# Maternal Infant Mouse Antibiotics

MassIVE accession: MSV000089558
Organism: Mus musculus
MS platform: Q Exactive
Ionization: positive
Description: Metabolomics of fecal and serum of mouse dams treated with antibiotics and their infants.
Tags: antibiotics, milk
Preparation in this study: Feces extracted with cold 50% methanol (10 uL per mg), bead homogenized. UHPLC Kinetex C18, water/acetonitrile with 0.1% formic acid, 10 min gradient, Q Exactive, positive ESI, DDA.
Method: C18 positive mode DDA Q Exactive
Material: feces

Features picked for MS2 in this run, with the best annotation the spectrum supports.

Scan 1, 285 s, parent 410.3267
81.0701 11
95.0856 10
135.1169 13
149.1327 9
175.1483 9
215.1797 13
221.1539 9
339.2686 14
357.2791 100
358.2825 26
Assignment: The ion is C24H44NO4+. Class: Steroids and steroid derivatives.
Fragment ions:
  357.2791 C24H37O2+
  339.2686 C24H35O+
  221.1539 C14H21O2+
  215.1797 C16H23+
  175.1483 C13H19+
  149.1327 C11H17+
  135.1169 C10H15+
  95.0856 C7H11+
  81.0701 C6H9+

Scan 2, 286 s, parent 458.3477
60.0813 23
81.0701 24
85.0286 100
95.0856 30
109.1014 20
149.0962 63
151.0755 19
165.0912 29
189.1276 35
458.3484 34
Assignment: Fragments are those of a acylcarnitine. Mass fits CAR 18:1;O2, C25H47NO6, as [M+H]+.
Fragment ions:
  458.3484 precursor
  189.1276 C13H17O+
  165.0912 C10H13O2+
  151.0755 C9H11O2+
  149.0962 C10H13O+
  109.1014 C8H13+
  95.0856 C7H11+
  85.0286 C4H5O2+
  81.0701 C6H9+
  60.0813 C3H10N+

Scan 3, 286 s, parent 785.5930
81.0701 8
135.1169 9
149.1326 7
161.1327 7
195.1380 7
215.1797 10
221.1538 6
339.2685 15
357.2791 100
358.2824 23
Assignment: The ion is C48H81O8+.
Fragment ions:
  357.2791 C24H37O2+
  339.2685 C24H35O+
  221.1538 C14H21O2+
  215.1797 C16H23+
  195.1380 C12H19O2+
  161.1327 C12H17+
  149.1326 C11H17+
  135.1169 C10H15+
  81.0701 C6H9+
Possible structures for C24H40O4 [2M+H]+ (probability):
  Deoxycholic acid, CC(CCC(=O)O)C1CCC2C3CCC4CC(O)CCC4(C)C3CC(O)C12C, p=0.30
  ChenoDeoxyCholic acid, CC(CCC(=O)O)C1CCC2C3C(O)CC4CC(O)CCC4(C)C3CCC12C, p=0.13
  Hyodeoxycholic acid, CC(CCC(=O)O)C1CCC2C3CC(O)C4CC(O)CCC4(C)C3CCC12C, p=0.05
  CC(CCC(=O)O)C1CCC2C3CCC4CC(O)CCC4(C)C3C(O)CC12C, p=0.04
  1beta,3alpha-Dihydroxy-5beta-cholan-24-oic Acid, CC(CCC(=O)O)C1CCC2C3CCC4CC(O)CC(O)C4(C)C3CCC12C, p=0.03
  none of these, p=0.45

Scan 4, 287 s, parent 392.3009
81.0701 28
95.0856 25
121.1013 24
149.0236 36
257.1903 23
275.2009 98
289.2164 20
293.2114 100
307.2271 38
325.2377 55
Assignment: Likely formula C20H38O6 ([M+NH4]+, ion C20H42NO6+).
Fragment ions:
  325.2377 C19H33O4+
  307.2271 C19H31O3+
  293.2114 C18H29O3+
  289.2164 C19H29O2+
  275.2009 C18H27O2+
  121.1013 C9H13+
  95.0856 C7H11+
  81.0701 C6H9+
Possible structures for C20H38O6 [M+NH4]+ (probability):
  Dimethyl (+/-)-phloionate, COC(=O)CCCCCCCC(O)C(O)CCCCCCCC(=O)OC, p=0.20
  none of these, p=0.80

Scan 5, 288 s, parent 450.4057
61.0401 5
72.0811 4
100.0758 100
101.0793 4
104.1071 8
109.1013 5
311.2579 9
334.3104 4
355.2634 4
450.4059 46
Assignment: Likely formula C27H51N3O2 ([M+H]+, ion C27H52N3O2+).
Fragment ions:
  450.4059 precursor
  334.3104 C22H40NO+
  109.1013 C8H13+
  104.1071 C5H14NO+
  100.0758 C5H10NO+
  72.0811 C4H10N+
Possible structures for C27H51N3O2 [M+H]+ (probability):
  CCCCCC=CCC=CCCCCCCCC(=O)NCCCCNCCCNC(C)=O (in silico), p=0.15
  none of these, p=0.85

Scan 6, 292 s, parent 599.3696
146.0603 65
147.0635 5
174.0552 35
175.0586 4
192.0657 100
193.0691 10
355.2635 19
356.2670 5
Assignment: Likely formula C34H47NO7 ([M+NH4]+, ion C34H51N2O7+).
Fragment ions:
  355.2635 C24H35O2+
  192.0657 C10H10NO3+
  174.0552 C10H8NO2+
  146.0603 C9H8NO+
Possible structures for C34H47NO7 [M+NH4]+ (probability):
  CC(CCC(=O)O)C1CCC2C3C(O)CC4CC(OC(=O)CC5C(=O)Nc6ccccc65)CCC4(C)C3CC(O)C12C (in silico), p=0.15
  none of these, p=0.85

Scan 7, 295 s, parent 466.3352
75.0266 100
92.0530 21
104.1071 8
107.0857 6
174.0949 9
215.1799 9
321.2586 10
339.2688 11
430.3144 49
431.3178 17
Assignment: Likely formula C27H47NO3S ([M+H]+, ion C27H48NO3S+).
Fragment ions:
  430.3144 C27H44NOS+
  339.2688 C24H35O+
  321.2586 C24H33+
  215.1799 C16H23+
  174.0949 C8H16NOS+
  107.0857 C8H11+
  104.1071 C5H14NO+
  92.0530 C3H10NS+
  75.0266 C3H7S+
Possible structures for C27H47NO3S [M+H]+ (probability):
  CSCCNC(=O)CCC(C)C1CCC2C3CCC4CC(O)CCC4(C)C3CC(O)C12C, p=0.43
  CSCCNC(=O)CCC(C)C1CCC2C3C(O)CC4CC(O)CCC4(C)C3CCC12C, p=0.19
  none of these, p=0.38

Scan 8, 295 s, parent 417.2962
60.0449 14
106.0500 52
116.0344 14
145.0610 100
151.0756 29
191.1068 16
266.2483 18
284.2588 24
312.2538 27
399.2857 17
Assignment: Likely formula C21H40N2O6 ([M+H]+, ion C21H41N2O6+).
Fragment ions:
  399.2857 C21H39N2O5+
  312.2538 C18H34NO3+
  284.2588 C17H34NO2+
  266.2483 C17H32NO+
  191.1068 C12H15O2+
  151.0756 C9H11O2+
  145.0610 C5H9N2O3+
  116.0344 C4H6NO3+
  106.0500 C3H8NO3+
  60.0449 C2H6NO+
Possible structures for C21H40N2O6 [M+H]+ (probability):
  CCCCCCCCCCCCCC(O)CC(=O)NCC(=O)NC(CO)C(=O)O (in silico), p=0.15
  CC(C)CCCCCCCCCCC(O)CC(=O)NCC(=O)NC(CO)C(=O)O (in silico), p=0.06
  none of these, p=0.79

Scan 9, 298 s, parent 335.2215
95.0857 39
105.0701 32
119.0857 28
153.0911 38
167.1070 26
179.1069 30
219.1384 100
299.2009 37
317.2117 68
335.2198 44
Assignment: Likely formula C20H30O4 ([M+H]+, ion C20H31O4+).
Fragment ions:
  335.2198 precursor
  317.2117 C20H29O3+
  299.2009 C20H27O2+
  219.1384 C14H19O2+
  179.1069 C11H15O2+
  167.1070 C10H15O2+
  153.0911 C9H13O2+
  119.0857 C9H11+
  105.0701 C8H9+
  95.0857 C7H11+
Possible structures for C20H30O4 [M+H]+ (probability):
  14-deoxyandrographolide, C=C1CCC2C(C)(CO)C(O)CCC2(C)C1CCC1=CCOC1=O, p=0.43
  C=C1C(=O)C(O)=CC2C1(C)CCC(C)C2(C)CCC(C)CC(=O)O, p=0.07
  none of these, p=0.50

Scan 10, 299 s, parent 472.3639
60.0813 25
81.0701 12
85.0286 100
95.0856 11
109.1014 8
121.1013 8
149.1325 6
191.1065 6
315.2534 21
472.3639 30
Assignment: [M+H]+ of CAR 19:1;O2, C26H49NO6 (rule-based lipid annotation). Only the carbons, unsaturation and extra oxygens of the chain are known.
Fragment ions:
  472.3639 precursor
  315.2534 C18H35O4+
  191.1065 C12H15O2+
  149.1325 C11H17+
  121.1013 C9H13+
  109.1014 C8H13+
  95.0856 C7H11+
  85.0286 C4H5O2+
  81.0701 C6H9+
  60.0813 C3H10N+

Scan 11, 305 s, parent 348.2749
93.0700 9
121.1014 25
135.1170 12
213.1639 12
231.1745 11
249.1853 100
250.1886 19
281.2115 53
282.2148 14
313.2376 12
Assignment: Likely formula C18H34O5 ([M+NH4]+, ion C18H38NO5+). Class: Fatty Acyls.
Fragment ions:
  313.2376 C18H33O4+
  281.2115 C17H29O3+
  249.1853 C16H25O2+
  231.1745 C16H23O+
  135.1170 C10H15+
  121.1014 C9H13+
  93.0700 C7H9+
Possible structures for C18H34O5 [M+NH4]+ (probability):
  COC(=O)CCCCCCCC(O)CCCCCCC(=O)OC (in silico), p=0.11
  COC(=O)CCCCCCCCC(O)CCCCCC(=O)OC (in silico), p=0.03
  none of these, p=0.86

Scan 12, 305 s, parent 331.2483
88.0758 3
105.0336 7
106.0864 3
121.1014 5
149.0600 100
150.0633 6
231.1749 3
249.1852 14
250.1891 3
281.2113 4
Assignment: Likely formula C18H34O5 ([M+H]+, ion C18H35O5+).
Fragment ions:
  249.1852 C16H25O2+
  149.0600 C9H9O2+
  121.1014 C9H13+
  105.0336 C7H5O+
Possible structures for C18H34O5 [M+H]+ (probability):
  COC(=O)CCCCCCCC(O)CCCCCCC(=O)OC (in silico), p=0.13
  none of these, p=0.87

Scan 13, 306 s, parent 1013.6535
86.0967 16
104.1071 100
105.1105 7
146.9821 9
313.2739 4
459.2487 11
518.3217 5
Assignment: The ion is C48H100N2NaO14P2+.
Fragment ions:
  518.3217 C24H50NNaO7P+
  146.9821 C2H5NaO4P+
  104.1071 C5H14NO+
  86.0967 C5H12N+

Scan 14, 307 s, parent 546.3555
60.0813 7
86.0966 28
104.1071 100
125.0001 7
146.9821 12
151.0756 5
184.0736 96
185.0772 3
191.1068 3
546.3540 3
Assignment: The ion is C28H53NO7P+. Class: Glycerophospholipids.
Fragment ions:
  546.3540 precursor
  184.0736 C5H15NO4P+
  151.0756 C9H11O2+
  125.0001 C2H6O4P+
  104.1071 C5H14NO+
  86.0966 C5H12N+
  60.0813 C3H10N+

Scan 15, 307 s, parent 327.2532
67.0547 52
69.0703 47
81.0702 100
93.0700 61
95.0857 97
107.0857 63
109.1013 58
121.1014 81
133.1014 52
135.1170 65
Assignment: The ion is C19H35O4+.
Fragment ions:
  135.1170 C10H15+
  133.1014 C10H13+
  121.1014 C9H13+
  109.1013 C8H13+
  107.0857 C8H11+
  95.0857 C7H11+
  93.0700 C7H9+
  81.0702 C6H9+
  69.0703 C5H9+
  67.0547 C5H7+

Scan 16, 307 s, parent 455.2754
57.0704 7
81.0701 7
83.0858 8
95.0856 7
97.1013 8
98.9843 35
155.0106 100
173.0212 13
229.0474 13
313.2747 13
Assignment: Likely formula C21H43O8P ([M+H]+, ion C21H44O8P+). Class: Glycerophospholipids.
Fragment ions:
  313.2747 C19H37O3+
  229.0474 C6H14O7P+
  173.0212 C3H10O6P+
  155.0106 C3H8O5P+
  98.9843 H4O4P+
  97.1013 C7H13+
  95.0856 C7H11+
  83.0858 C6H11+
  81.0701 C6H9+
  57.0704 C4H9+

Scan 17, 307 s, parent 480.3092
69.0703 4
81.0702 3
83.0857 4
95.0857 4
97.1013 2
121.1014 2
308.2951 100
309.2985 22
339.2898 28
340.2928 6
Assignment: [M+H]+ of LPE 18:1, C23H46NO7P.
Fragment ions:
  339.2898 C21H39O3+
  308.2951 C20H38NO+
  69.0703 C5H9+

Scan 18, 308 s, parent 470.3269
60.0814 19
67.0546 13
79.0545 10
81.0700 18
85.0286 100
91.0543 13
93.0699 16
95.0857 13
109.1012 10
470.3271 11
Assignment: The ion is C29H44NO4+.
Fragment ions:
  470.3271 precursor
  109.1012 C8H13+
  95.0857 C7H11+
  93.0699 C7H9+
  91.0543 C7H7+
  85.0286 C4H5O2+
  81.0700 C6H9+
  79.0545 C6H7+
  67.0546 C5H7+
  60.0814 C3H10N+

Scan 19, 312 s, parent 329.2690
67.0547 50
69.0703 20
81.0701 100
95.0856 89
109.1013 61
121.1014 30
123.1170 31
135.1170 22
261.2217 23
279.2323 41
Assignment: Likely formula C19H36O4 ([M+H]+, ion C19H37O4+).
Fragment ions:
  279.2323 C18H31O2+
  261.2217 C18H29O+
  135.1170 C10H15+
  123.1170 C9H15+
  121.1014 C9H13+
  109.1013 C8H13+
  95.0856 C7H11+
  81.0701 C6H9+
  69.0703 C5H9+
  67.0547 C5H7+

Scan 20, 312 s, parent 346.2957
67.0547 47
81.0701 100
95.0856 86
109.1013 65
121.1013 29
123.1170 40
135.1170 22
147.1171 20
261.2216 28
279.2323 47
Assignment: Likely formula C19H36O4 ([M+NH4]+, ion C19H40NO4+).
Fragment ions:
  279.2323 C18H31O2+
  261.2216 C18H29O+
  147.1171 C11H15+
  135.1170 C10H15+
  123.1170 C9H15+
  121.1013 C9H13+
  109.1013 C8H13+
  95.0856 C7H11+
  81.0701 C6H9+
  67.0547 C5H7+

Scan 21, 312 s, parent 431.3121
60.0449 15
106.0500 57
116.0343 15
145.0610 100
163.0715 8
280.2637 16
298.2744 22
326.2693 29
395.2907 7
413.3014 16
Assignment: Likely formula C22H42N2O6 ([M+H]+, ion C22H43N2O6+).
Fragment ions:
  413.3014 C22H41N2O5+
  395.2907 C22H39N2O4+
  326.2693 C19H36NO3+
  298.2744 C18H36NO2+
  280.2637 C18H34NO+
  163.0715 C5H11N2O4+
  145.0610 C5H9N2O3+
  116.0343 C4H6NO3+
  106.0500 C3H8NO3+
  60.0449 C2H6NO+
Possible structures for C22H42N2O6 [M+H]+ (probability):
  N-3-hydroxy-13-methyl-hexadecanoyl glycyl-serine, CC(C)CCCCCCCCCCCC(O)CC(=O)NCC(=O)NC(CO)C(=O)O, p=0.30
  CCCCCCCCCCCCCCC(O)CC(=O)NCC(=O)NC(CO)C(=O)O (in silico), p=0.03
  CCCC(C)CCCCCCCCCC(O)CC(=O)NCC(=O)NC(CO)C(=O)O, p=0.03
  none of these, p=0.64

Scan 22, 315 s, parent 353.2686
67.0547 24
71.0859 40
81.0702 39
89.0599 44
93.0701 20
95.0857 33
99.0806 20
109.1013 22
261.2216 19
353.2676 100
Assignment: The ion is C21H37O4+.
Fragment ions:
  353.2676 precursor
  261.2216 C18H29O+
  109.1013 C8H13+
  99.0806 C6H11O+
  95.0857 C7H11+
  93.0701 C7H9+
  81.0702 C6H9+
  71.0859 C5H11+
  67.0547 C5H7+

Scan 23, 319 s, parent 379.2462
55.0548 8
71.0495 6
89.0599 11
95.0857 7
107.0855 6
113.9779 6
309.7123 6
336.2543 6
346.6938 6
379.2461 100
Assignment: The ion is C20H36NaO5+. Another ion of the same compound would help confirm this.
Fragment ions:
  379.2461 precursor
  107.0855 C8H11+
  95.0857 C7H11+
  71.0495 C4H7O+
  55.0548 C4H7+

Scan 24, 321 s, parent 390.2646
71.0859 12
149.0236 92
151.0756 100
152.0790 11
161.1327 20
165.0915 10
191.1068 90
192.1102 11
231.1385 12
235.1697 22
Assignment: The ion is C23H36NO4+. Class: Prenol lipids.
Fragment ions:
  235.1697 C15H23O2+
  231.1385 C15H19O2+
  191.1068 C12H15O2+
  165.0915 C10H13O2+
  161.1327 C12H17+
  151.0756 C9H11O2+
  149.0236 C8H5O3+
  71.0859 C5H11+

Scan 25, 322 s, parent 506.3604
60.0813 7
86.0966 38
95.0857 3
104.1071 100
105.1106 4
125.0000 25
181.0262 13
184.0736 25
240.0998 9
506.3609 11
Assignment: [M+H]+ of LPC O-18:2, C26H52NO6P.
Fragment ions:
  506.3609 precursor
  240.0998 C8H19NO5P+
  184.0736 C5H15NO4P+
  181.0262 C5H10O5P+
  125.0000 C2H6O4P+
  104.1071 C5H14NO+
  86.0966 C5H12N+
  60.0813 C3H10N+

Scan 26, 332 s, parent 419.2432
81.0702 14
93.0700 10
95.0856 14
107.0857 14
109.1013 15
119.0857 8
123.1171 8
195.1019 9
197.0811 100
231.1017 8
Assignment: The ion is C24H35O6+.
Fragment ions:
  231.1017 C14H15O3+
  197.0811 C10H13O4+
  195.1019 C11H15O3+
  123.1171 C9H15+
  119.0857 C9H11+
  109.1013 C8H13+
  107.0857 C8H11+
  95.0856 C7H11+
  93.0700 C7H9+
  81.0702 C6H9+

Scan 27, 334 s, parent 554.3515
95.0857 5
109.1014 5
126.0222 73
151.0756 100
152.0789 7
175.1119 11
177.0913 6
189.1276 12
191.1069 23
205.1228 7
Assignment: Likely formula C30H51NO6S ([M+H]+, ion C30H52NO6S+). Class: Prenol lipids.
Fragment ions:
  205.1228 C13H17O2+
  191.1069 C12H15O2+
  189.1276 C13H17O+
  177.0913 C11H13O2+
  175.1119 C12H15O+
  151.0756 C9H11O2+
  126.0222 C2H8NO3S+
  109.1014 C8H13+
  95.0857 C7H11+
Possible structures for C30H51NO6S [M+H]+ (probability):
  Cc1c(O)cc2c(c1C)OC(C)(CCCC(C)CCCC(C)CCCC(C)C(=O)NCCS(=O)(=O)O)CC2 (in silico), p=0.20
  none of these, p=0.80

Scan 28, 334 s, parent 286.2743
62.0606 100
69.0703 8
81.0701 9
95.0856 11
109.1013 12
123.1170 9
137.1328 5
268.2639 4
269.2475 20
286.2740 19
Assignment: N-acylethanolamine; NAE 15:0; C17H35NO2; [M+H]+. Branching and the place of the chain on the backbone are not determined.
Fragment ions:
  286.2740 precursor
  269.2475 C17H33O2+
  268.2639 C17H34NO+
  137.1328 C10H17+
  123.1170 C9H15+
  109.1013 C8H13+
  95.0856 C7H11+
  81.0701 C6H9+
  69.0703 C5H9+
  62.0606 C2H8NO+

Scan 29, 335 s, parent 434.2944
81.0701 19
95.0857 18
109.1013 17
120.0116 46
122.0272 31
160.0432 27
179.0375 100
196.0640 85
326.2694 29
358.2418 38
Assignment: Likely formula C22H43NO5S ([M+H]+, ion C22H44NO5S+).
Fragment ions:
  358.2418 C19H36NO3S+
  326.2694 C19H36NO3+
  196.0640 C6H14NO4S+
  179.0375 C6H11O4S+
  160.0432 C6H10NO2S+
  122.0272 C3H8NO2S+
  120.0116 C3H6NO2S+
  109.1013 C8H13+
  95.0857 C7H11+
  81.0701 C6H9+
Possible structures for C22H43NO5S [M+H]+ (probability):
  CCCCCCCCCCCCCCCC(=O)NC(CSCC(O)CO)C(=O)O, p=0.50
  CCCCCCCCCCCCCCCC(=O)NC(CSC(CO)CO)C(=O)O, p=0.09
  none of these, p=0.41

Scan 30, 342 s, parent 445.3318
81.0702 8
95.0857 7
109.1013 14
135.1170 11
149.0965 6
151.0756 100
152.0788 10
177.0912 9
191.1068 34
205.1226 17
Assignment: The ion is C28H45O4+. Class: Prenol lipids.
Fragment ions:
  205.1226 C13H17O2+
  191.1068 C12H15O2+
  177.0912 C11H13O2+
  151.0756 C9H11O2+
  149.0965 C10H13O+
  135.1170 C10H15+
  109.1013 C8H13+
  95.0857 C7H11+
  81.0702 C6H9+

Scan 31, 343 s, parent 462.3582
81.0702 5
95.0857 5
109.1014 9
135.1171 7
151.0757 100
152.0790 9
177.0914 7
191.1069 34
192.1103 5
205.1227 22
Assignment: Likely formula C28H44O4 ([M+NH4]+, ion C28H48NO4+).
Fragment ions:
  205.1227 C13H17O2+
  191.1069 C12H15O2+
  177.0914 C11H13O2+
  151.0757 C9H11O2+
  135.1171 C10H15+
  109.1014 C8H13+
  95.0857 C7H11+
  81.0702 C6H9+

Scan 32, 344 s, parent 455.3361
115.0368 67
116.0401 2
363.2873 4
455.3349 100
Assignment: Likely formula C24H48O6 ([M+Na]+, ion C24H48NaO6+).
Fragment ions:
  455.3349 precursor
  363.2873 C21H40NaO3+
  115.0368 C3H8NaO3+

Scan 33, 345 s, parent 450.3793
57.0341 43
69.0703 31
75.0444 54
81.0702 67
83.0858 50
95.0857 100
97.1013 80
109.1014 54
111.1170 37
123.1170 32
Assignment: Likely formula C24H48O6 ([M+NH4]+, ion C24H52NO6+). Class: Fatty Acyls.
Fragment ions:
  123.1170 C9H15+
  111.1170 C8H15+
  109.1014 C8H13+
  97.1013 C7H13+
  95.0857 C7H11+
  83.0858 C6H11+
  81.0702 C6H9+
  75.0444 C3H7O2+
  69.0703 C5H9+
  57.0341 C3H5O+

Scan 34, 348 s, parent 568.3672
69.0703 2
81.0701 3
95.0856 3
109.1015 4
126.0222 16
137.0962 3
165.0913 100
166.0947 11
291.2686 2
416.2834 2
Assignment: The ion is C31H54NO6S+.
Fragment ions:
  165.0913 C10H13O2+
  126.0222 C2H8NO3S+

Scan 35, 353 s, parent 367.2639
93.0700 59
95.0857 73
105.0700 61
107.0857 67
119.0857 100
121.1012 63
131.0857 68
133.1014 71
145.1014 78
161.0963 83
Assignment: The ion is C25H35O2+.
Fragment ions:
  161.0963 C11H13O+
  145.1014 C11H13+
  133.1014 C10H13+
  131.0857 C10H11+
  121.1012 C9H13+
  119.0857 C9H11+
  107.0857 C8H11+
  105.0700 C8H9+
  95.0857 C7H11+
  93.0700 C7H9+
Possible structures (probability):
  CC(C=O)=CC=CC=C(C)C=CC=C(C)C=CC1C(C)=CC(O)CC1(C)C as [M+H]+, p=0.19
  CC(C=O)=CC=CC=C(C)C=CC=C(C)C=CC1(O)C(C)(C)CCCC1(C)O as [M+H-H2O]+, p=0.08
  none of these, p=0.73

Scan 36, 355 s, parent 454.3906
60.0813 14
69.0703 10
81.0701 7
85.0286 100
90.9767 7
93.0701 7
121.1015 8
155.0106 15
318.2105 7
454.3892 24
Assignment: The ion is C27H52NO4+.
Fragment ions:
  454.3892 precursor
  121.1015 C9H13+
  93.0701 C7H9+
  85.0286 C4H5O2+
  81.0701 C6H9+
  69.0703 C5H9+
  60.0813 C3H10N+

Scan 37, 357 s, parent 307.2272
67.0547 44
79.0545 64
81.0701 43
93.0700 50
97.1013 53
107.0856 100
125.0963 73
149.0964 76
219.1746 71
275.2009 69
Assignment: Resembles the [M+H]+ spectrum of FA 18:4;O (m/z 293.2111); the precursor differs by +CH2. Ion C19H31O3+, neutral C19H30O3. Reads as one more CH2 (methylated form or homolog). The scaffold is a hypothesis.
Fragment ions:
  275.2009 C18H27O2+
  149.0964 C10H13O+
  125.0963 C8H13O+
  107.0856 C8H11+
  97.1013 C7H13+
  93.0700 C7H9+
  81.0701 C6H9+
  79.0545 C6H7+
  67.0547 C5H7+

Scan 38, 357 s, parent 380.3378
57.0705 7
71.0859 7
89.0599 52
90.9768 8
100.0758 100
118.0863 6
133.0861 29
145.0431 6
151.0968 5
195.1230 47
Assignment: The ion is C20H46NO5+.
Fragment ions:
  195.1230 C8H19O5+
  151.0968 C6H15O4+
  71.0859 C5H11+
  57.0705 C4H9+
